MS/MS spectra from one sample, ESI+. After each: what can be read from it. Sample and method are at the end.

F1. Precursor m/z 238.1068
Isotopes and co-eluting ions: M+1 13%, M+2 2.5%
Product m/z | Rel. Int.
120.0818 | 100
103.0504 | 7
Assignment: Best structure, with high confidence: N-lactoyl-phenylalanine, CC(O)C(=O)NC(Cc1ccccc1)C(=O)O (C12H15NO4, [M+H]+). Estimated probability 0.92. Retention 193 s.
Possible structures for C12H15NO4 [M+H]+ (probability): N-lactoyl-phenylalanine, CC(O)C(=O)NC(Cc1ccccc1)C(=O)O, p=92%; other, p=8%

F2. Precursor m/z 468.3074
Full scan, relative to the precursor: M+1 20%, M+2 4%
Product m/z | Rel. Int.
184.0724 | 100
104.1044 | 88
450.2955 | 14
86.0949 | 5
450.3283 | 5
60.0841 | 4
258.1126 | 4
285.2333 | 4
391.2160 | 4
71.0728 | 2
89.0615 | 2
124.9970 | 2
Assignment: Main product ions: 450.2955 C22H45NO6P+, 184.0724 C5H15NO4P+, 86.0949 C5H12N+. C22H46NO7P, seen as [M+H]+: LPC 14:0. Retention 193 s.

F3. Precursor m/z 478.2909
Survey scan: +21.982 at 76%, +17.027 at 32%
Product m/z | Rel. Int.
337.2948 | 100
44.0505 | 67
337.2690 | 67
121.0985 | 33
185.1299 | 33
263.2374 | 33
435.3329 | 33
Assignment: Fragment formulas: 263.2374 C18H31O+, 44.0505 C2H6N+. lysophosphatidylethanolamine; LPE 18:2; C23H44NO7P; [M+H]+. The chain is known only by its carbons and double bonds. Retention 194 s.

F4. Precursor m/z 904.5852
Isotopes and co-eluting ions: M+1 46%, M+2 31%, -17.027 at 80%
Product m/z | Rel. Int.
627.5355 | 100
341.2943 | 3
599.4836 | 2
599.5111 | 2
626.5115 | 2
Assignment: phosphatidylinositol; PI 38:4; C47H83O13P; [M+NH4]+. Retention 196 s.

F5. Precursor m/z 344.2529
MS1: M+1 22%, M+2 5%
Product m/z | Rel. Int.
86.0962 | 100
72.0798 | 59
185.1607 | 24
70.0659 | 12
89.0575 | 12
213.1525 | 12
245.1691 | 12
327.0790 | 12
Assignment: Ion C17H34N3O4+, likely [M+H]+ of C17H33N3O4; structure open. Estimated probability 0.97. Retention 197 s.

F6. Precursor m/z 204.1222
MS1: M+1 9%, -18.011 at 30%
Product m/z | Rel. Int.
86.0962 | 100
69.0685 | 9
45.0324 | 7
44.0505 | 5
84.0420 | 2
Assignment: Fragments: 86.0962 C5H12N+, 69.0685 C5H9+, 45.0324 C2H5O+. The ion is C9H18NO4+. Estimated probability 1.00. Retention 200 s.

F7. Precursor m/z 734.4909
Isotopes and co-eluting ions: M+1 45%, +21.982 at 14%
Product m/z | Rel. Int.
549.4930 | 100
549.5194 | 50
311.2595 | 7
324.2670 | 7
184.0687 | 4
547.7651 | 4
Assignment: PS 32:1, C38H72NO10P, [M+H]+; phosphatidylserine by its class-specific fragments. Retention 201 s.

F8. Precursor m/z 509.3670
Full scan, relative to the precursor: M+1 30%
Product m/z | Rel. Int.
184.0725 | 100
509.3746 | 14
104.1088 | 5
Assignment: The ion is C25H54N2O6P+. Estimated probability 0.92. Retention 202 s.

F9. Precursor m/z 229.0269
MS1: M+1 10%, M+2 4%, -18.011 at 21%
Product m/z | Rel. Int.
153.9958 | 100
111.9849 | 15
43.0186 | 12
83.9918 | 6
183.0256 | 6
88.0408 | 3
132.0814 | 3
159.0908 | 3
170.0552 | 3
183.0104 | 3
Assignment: Ion C8H9N2O4S+, likely [M+H]+ of C8H8N2O4S; structure open. Estimated probability 0.95. Retention 203 s.

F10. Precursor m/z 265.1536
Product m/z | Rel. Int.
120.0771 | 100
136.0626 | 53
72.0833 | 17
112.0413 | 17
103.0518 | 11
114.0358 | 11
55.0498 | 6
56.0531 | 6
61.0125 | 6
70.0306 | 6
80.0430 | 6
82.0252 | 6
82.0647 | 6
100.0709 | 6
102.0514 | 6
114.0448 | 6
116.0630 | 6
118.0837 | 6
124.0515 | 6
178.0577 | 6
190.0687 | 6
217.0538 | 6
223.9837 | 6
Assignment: The ion is C14H21N2O3+. Estimated probability 0.95. Retention 205 s.

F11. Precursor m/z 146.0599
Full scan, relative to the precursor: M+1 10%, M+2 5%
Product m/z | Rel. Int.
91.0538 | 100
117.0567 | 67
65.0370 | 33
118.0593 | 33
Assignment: The ion is C9H8NO+. Estimated probability 1.00. Retention 208 s.

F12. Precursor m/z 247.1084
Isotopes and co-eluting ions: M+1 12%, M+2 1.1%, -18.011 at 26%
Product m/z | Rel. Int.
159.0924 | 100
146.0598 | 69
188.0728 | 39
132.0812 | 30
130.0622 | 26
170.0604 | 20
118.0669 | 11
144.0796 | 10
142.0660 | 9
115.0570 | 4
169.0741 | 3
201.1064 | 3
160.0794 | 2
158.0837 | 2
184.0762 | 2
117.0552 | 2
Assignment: Putatively N-Acetyltryptophan (C13H14N2O3, [M+H]+): CC(=O)NC(Cc1c[nH]c2ccccc12)C(=O)O. Retention 208 s.

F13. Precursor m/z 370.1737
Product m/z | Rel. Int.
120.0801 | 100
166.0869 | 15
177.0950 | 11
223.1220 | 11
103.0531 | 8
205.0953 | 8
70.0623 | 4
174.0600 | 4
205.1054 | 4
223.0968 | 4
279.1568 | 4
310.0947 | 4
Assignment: Ion C20H24N3O4+, likely [M+H]+ of C20H23N3O4; structure open. Estimated probability 0.95. Retention 209 s.
Possible structures for C20H23N3O4 [M+H]+ (probability): Gly-Phe-Phe, NCC(=O)NC(Cc1ccccc1)C(=O)NC(Cc1ccccc1)C(=O)O, p=19%; Phe-Gly-Phe, NC(Cc1ccccc1)C(=O)NCC(=O)NC(Cc1ccccc1)C(=O)O, p=6%; other, p=75%

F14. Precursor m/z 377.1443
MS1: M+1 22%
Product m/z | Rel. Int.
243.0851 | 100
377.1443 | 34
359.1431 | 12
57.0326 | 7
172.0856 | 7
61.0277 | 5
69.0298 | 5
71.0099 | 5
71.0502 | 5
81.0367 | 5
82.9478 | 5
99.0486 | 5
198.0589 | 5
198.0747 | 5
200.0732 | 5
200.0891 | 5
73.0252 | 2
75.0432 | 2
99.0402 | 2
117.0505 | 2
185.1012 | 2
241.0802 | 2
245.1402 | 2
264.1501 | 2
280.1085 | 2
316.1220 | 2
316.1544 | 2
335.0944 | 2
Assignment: Assigned ions: 172.0856 C10H10N3+, 61.0277 C2H5O2+, 57.0326 C3H5O+. [M+H]+ of C17H20N4O6. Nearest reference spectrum Riboflavin, Cc1cc2nc3c(=O)[nH]c(=O)nc-3n(CC(O)C(O)C(O)CO)c2cc1C; the fit is partial, so an isomer is as likely. Retention 210 s.

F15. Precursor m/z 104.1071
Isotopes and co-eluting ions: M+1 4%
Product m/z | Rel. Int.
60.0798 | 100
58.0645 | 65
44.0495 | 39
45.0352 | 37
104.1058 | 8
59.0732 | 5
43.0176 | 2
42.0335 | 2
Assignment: Putatively Choline (C5H14NO, [M]+): C[N+](C)(C)CCO. Retention 210 s.

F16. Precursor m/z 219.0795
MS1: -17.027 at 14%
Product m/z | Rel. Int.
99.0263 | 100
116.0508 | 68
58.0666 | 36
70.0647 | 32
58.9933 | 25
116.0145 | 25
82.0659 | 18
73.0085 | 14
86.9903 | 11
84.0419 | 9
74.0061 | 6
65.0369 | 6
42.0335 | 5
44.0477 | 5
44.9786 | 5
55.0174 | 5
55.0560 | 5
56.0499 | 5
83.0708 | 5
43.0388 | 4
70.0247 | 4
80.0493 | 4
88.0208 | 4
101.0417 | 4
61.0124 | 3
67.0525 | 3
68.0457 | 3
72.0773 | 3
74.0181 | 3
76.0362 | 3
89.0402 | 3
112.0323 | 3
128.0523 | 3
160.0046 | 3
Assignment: Assigned ions: 99.0263 C5H7S+, 82.0659 C5H8N+, 70.0647 C4H8N+. Ion C8H15N2O3S+, likely [M+H]+ of C8H14N2O3S; structure open. Estimated probability 0.99. Retention 210 s.
Possible structures for C8H14N2O3S [M+H]+ (probability): CC1(C)NC(C(=O)NCC(=O)O)CS1 (in silico), p=11%; CCC1NC(C(=O)NCC(=O)O)CS1 (in silico), p=6%; C=CCSCC(N)C(=O)NCC(=O)O (in silico), p=3%; other, p=80%

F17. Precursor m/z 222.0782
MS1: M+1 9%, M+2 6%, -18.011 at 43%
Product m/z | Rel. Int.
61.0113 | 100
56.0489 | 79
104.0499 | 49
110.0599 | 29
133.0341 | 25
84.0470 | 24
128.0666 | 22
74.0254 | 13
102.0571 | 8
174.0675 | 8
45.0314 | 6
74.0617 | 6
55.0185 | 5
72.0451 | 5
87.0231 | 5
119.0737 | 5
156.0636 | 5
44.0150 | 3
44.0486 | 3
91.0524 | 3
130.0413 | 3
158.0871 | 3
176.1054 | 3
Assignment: Ion C8H16NO4S+, likely [M+H]+ of C8H15NO4S; structure open. Class: Carboxylic acids and derivatives. Estimated probability 0.94. Retention 212 s.

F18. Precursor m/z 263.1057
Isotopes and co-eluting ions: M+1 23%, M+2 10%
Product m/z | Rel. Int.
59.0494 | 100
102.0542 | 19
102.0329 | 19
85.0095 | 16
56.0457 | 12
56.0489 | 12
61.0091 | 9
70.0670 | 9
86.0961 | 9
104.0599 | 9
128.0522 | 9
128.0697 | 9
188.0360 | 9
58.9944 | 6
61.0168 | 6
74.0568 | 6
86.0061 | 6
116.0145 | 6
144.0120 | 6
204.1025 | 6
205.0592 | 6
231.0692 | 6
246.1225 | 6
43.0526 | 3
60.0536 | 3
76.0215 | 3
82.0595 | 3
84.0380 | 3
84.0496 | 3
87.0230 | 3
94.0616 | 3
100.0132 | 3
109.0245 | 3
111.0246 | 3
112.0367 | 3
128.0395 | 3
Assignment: The ion is C10H19N2O4S+. This ion alone may not settle the call. Estimated probability 0.97. Retention 213 s.

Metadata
Species: Homo sapiens
Instrument: ABI Sciex 6600 TripleTOF
Study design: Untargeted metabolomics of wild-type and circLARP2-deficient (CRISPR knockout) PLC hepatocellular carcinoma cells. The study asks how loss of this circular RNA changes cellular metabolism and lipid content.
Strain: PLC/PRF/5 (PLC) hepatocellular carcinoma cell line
Material: Cultured cells
Genotype: wild type
Sample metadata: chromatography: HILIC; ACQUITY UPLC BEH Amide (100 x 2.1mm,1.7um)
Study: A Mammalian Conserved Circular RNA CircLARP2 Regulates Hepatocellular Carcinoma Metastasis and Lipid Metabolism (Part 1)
